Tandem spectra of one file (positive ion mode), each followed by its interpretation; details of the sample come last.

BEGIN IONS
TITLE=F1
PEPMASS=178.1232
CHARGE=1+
178.123 100 precursor
119.049 47 C8H7O+ (loss of C3H9N)
91.054 14 C7H7+ (loss of C4H9NO)
97.991 11
150.055 11
116.002 9
120.053 4
88.022 2
134.012 1
151.059 1
END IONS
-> Ion formula C11H16NO+; adduct and structure open. It comes off at 237 s.

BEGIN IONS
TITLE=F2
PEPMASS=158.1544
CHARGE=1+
158.154 100 precursor
102.091 38 C5H12NO+ (loss of C4H8)
125.003 3
103.095 3
128.951 3
146.961 2
113.964 2
97.008 2
131.974 1
135.946 1
END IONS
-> Likely formula C9H19NO ([M+H]+, ion C9H20NO+). It comes off at 238 s.

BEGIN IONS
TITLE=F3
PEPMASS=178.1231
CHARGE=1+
178.123 100 precursor
119.049 47 C8H7O+ (loss of C3H9N)
91.054 15 C7H7+ (loss of C4H9NO)
150.055 13
97.991 12
116.002 9
120.052 5
88.022 1
151.059 1
134.012 1
END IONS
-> Ion formula C11H16NO+; adduct and structure open. It comes off at 243 s.

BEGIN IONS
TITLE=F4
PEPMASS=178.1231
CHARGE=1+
178.123 100 precursor
119.049 50 C8H7O+ (loss of C3H9N)
91.054 15 C7H7+ (loss of C4H9NO)
150.055 14
97.991 13
116.002 10
120.053 5
151.059 2
134.012 2
122.060 1
END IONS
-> Ion formula C11H16NO+; adduct and structure open. It comes off at 248 s.

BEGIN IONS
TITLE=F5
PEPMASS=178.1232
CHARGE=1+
178.123 100 precursor
119.049 46 C8H7O+ (loss of C3H9N)
91.054 15 C7H7+ (loss of C4H9NO)
97.991 12
150.055 12
116.002 10
120.052 4
122.060 3 C7H8NO+ (loss of C4H8)
135.032 2
88.022 1
END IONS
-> Ion formula C11H16NO+; adduct and structure open. It comes off at 254 s.

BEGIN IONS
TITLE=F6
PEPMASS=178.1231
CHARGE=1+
178.123 100 precursor
119.049 50 C8H7O+ (loss of C3H9N)
91.054 16 C7H7+ (loss of C4H9NO)
97.991 14
150.055 14
116.002 10
120.053 5
151.058 2
122.060 2
88.022 2
END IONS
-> Ion formula C11H16NO+; adduct and structure open. It comes off at 259 s.

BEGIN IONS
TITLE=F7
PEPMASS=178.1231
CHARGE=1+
178.123 100 precursor
119.049 46 C8H7O+ (loss of C3H9N)
91.054 14 C7H7+ (loss of C4H9NO)
97.991 13
150.055 12
116.002 9
120.053 5
149.024 2
88.022 2
134.013 2
END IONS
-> Ion formula C11H16NO+; adduct and structure open. It comes off at 264 s.

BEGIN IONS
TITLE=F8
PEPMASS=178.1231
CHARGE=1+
178.123 100 precursor
119.049 48 C8H7O+ (loss of C3H9N)
150.055 15
91.054 14 C7H7+ (loss of C4H9NO)
97.991 12
116.002 9
120.053 5
122.060 2
134.013 2
88.022 1
END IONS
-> Ion formula C11H16NO+; adduct and structure open. It comes off at 269 s.

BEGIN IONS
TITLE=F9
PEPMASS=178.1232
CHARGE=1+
178.123 100 precursor
119.049 45 C8H7O+ (loss of C3H9N)
91.054 15 C7H7+ (loss of C4H9NO)
150.055 13
97.991 12
116.002 9
120.053 5
88.022 1
122.060 1
134.012 1
END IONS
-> Ion formula C11H16NO+; adduct and structure open. It comes off at 275 s.

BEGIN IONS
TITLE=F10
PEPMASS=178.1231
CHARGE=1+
178.123 100 precursor
119.049 46 C8H7O+ (loss of C3H9N)
91.054 14 C7H7+ (loss of C4H9NO)
150.055 14
97.991 13
116.002 10
120.052 4
122.060 2
88.022 1
151.059 1
END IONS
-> Ion formula C11H16NO+; adduct and structure open. It comes off at 280 s.

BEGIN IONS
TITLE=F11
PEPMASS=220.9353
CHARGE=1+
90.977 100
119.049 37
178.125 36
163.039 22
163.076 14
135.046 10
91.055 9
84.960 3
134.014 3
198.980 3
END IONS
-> Unassigned. It comes off at 284 s.

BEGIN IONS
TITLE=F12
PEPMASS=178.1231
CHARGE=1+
178.123 100 precursor
119.049 49 C8H7O+ (loss of C3H9N)
91.054 16 C7H7+ (loss of C4H9NO)
150.055 14
97.992 11
116.002 7
120.053 5
88.022 2
122.060 2
151.059 1
END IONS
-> Ion formula C11H16NO+; adduct and structure open. It comes off at 286 s.

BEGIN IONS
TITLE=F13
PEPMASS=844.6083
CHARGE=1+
119.086 100 C9H11+
659.598 30 C43H79O4+ (loss of C3H8NO6P)
135.080 29 C9H11O+
415.219 18
660.613 18 C39H82NO6+ (loss of C7H5O4P)
95.087 14
85.102 7 C6H13+
81.071 6 C6H9+
107.086 5 C8H11+
375.016 4
END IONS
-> Lipid: PS 40:2 (C46H86NO10P, [M+H]+). It comes off at 289 s.

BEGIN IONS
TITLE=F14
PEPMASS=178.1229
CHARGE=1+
178.123 100 precursor
119.049 47 C8H7O+ (loss of C3H9N)
91.054 16 C7H7+ (loss of C4H9NO)
150.055 13
97.991 7
120.053 5
116.002 5
122.060 2
151.059 1
88.022 1
END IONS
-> Ion formula C11H16NO+; adduct and structure open. It comes off at 292 s.

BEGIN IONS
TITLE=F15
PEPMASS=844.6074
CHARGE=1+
659.597 100 C43H79O4+ (loss of C3H8NO6P)
660.603 65 C39H83NO4P+ (loss of C7H4O6)
95.086 33 C7H11+
81.071 30 C6H9+
85.102 15 C6H13+
109.102 10 C8H13+
661.610 9 C43H81O4+ (loss of C3H6NO6P)
97.102 8 C7H13+
123.118 7
83.086 7 C6H11+
END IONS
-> [M+H]+ of PS 40:2, C46H86NO10P (rule-based lipid annotation). It comes off at 296 s.

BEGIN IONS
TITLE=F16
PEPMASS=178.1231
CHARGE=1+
178.123 100 precursor
119.049 48 C8H7O+ (loss of C3H9N)
91.054 16 C7H7+ (loss of C4H9NO)
150.055 15
120.053 6
97.991 6
116.002 5
88.022 2
122.060 2
121.065 2
END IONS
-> Ion formula C11H16NO+; adduct and structure open. It comes off at 297 s.

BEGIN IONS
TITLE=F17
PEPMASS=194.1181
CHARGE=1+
194.118 100 precursor
135.044 56 C8H7O2+ (loss of C3H9N)
167.070 21
95.049 14 C6H7O+ (loss of C5H9NO)
113.964 11
131.974 6
136.048 5
178.050 5
149.060 5 C9H9O2+ (loss of C2H7N)
150.055 3 C8H8NO2+ (loss of C3H8)
END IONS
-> Ion formula C11H16NO2+; adduct and structure open. It comes off at 297 s.

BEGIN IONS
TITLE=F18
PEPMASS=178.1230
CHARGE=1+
178.123 100 precursor
119.049 49 C8H7O+ (loss of C3H9N)
91.054 14 C7H7+ (loss of C4H9NO)
150.055 12
120.053 5
97.992 3
116.002 3
88.022 2
122.060 2
121.065 1
END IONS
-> Ion formula C11H16NO+; adduct and structure open. It comes off at 303 s.

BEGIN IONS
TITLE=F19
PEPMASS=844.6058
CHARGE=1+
659.597 100 C43H79O4+ (loss of C3H8NO6P)
660.602 53
81.070 33 C6H9+
95.086 29 C7H11+
109.102 16
83.086 14 C6H11+
123.118 14
97.102 14
85.102 13 C6H13+
93.071 7 C7H9+
END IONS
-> PS 40:2, C46H86NO10P, [M+H]+; phosphatidylserine by its class-specific fragments. It comes off at 306 s.

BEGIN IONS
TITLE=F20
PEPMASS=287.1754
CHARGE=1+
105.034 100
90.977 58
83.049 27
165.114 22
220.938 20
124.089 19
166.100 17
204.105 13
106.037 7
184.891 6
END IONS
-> No confident match or formula. It comes off at 308 s.

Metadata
Organism or sample type: Zea mays
MS platform: Q-Exactive
Preparation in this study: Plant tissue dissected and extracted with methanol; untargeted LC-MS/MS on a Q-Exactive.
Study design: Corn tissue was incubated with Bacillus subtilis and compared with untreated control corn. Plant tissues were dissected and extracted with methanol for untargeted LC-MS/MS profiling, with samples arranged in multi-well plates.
Extract: methanol
Treatment: untreated control
Material: corn plant tissue
Project: Corn-Bacillus Interaction V
